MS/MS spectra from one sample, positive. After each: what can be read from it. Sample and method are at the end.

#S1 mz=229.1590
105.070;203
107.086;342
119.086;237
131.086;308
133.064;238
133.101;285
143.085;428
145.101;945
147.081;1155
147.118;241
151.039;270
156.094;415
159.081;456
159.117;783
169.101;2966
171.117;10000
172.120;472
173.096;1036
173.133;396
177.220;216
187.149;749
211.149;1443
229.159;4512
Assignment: Ion formula C16H21O+; adduct and structure open. Possibly formed in the source. Eluted at 5.8 min.
Assigned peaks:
- 229.159 C16H21O+ (precursor)
- 211.149 C16H19+
- 187.149 C14H19+
- 173.096 C12H13O+
- 171.117 C13H15+
- 169.101 C13H13+
- 159.117 C12H15+
- 159.081 C11H11O+
- 147.081 C10H11O+
- 145.101 C11H13+
- 143.085 C11H11+

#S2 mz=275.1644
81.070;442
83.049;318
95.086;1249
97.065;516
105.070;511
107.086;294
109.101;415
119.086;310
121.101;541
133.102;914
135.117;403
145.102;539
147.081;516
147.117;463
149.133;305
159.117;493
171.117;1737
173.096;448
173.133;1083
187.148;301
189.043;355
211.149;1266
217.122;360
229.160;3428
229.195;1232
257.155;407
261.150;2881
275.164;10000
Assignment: Ion formula C17H23O3+; adduct and structure open. Eluted at 5.8 min.
Assigned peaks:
- 275.164 C17H23O3+ (precursor)
- 261.150 C16H21O3+
- 257.155 C17H21O2+
- 229.160 C16H21O+
- 217.122 C14H17O2+
- 211.149 C16H19+
- 187.148 C14H19+
- 173.133 C13H17+
- 173.096 C12H13O+
- 171.117 C13H15+
- 159.117 C12H15+
- 149.133 C11H17+
- 147.117 C11H15+
- 147.081 C10H11O+
- 145.102 C11H13+
- 135.117 C10H15+
- 133.102 C10H13+
- 121.101 C9H13+
- 119.086 C9H11+
- 109.101 C8H13+
- 107.086 C8H11+
- 105.070 C8H9+
- 97.065 C6H9O+
- 95.086 C7H11+
- 83.049 C5H7O+
- 81.070 C6H9+

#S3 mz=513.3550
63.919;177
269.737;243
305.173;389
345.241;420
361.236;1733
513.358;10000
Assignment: Ion formula C30H50NaO5+; adduct and structure open. Eluted at 5.9 min.
Assigned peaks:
- 513.358 C30H50NaO5+ (precursor)
- 361.236 C20H34NaO4+
- 345.241 C20H34NaO3+
- 305.173 C16H26NaO4+

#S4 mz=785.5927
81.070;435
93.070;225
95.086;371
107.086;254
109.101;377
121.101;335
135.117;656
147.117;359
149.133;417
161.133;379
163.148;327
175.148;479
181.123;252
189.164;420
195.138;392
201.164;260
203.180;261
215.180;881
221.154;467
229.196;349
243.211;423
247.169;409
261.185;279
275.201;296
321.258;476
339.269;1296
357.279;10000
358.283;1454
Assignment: Ion formula C48H81O8+; adduct and structure open. Eluted at 5.8 min.
Structure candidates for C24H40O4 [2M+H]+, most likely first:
- Deoxycholic acid, CC(CCC(=O)O)C1CCC2C3CCC4CC(O)CCC4(C)C3CC(O)C12C: 0.30
- ChenoDeoxyCholic acid, CC(CCC(=O)O)C1CCC2C3C(O)CC4CC(O)CCC4(C)C3CCC12C: 0.13
- Hyodeoxycholic acid, CC(CCC(=O)O)C1CCC2C3CC(O)C4CC(O)CCC4(C)C3CCC12C: 0.05
- CC(CCC(=O)O)C1CCC2C3CCC4CC(O)CCC4(C)C3C(O)CC12C: 0.04
- 1beta,3alpha-Dihydroxy-5beta-cholan-24-oic Acid, CC(CCC(=O)O)C1CCC2C3CCC4CC(O)CC(O)C4(C)C3CCC12C: 0.03
- none of these: 0.45
Assigned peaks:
- 357.279 C24H37O2+
- 339.269 C24H35O+
- 321.258 C24H33+
- 247.169 C16H23O2+
- 243.211 C18H27+
- 221.154 C14H21O2+
- 215.180 C16H23+
- 189.164 C14H21+
- 175.148 C13H19+
- 149.133 C11H17+
- 135.117 C10H15+
- 81.070 C6H9+

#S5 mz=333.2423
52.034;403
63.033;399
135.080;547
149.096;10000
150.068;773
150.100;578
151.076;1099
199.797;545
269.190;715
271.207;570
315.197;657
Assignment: Ion formula C21H33O3+; adduct and structure open. Eluted at 5.9 min.
Assigned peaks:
- 271.207 C19H27O+
- 269.190 C19H25O+
- 151.076 C9H11O2+
- 149.096 C10H13O+
- 135.080 C9H11O+

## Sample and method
Source: Rattus norvegicus
Acquired on: Q Exactive
Preparation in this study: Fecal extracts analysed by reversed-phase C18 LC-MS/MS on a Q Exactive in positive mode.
Run details: treatment: control diet; setting: normal light-dark cycle; material: feces
Study: ONR Primary - Rat - fecal
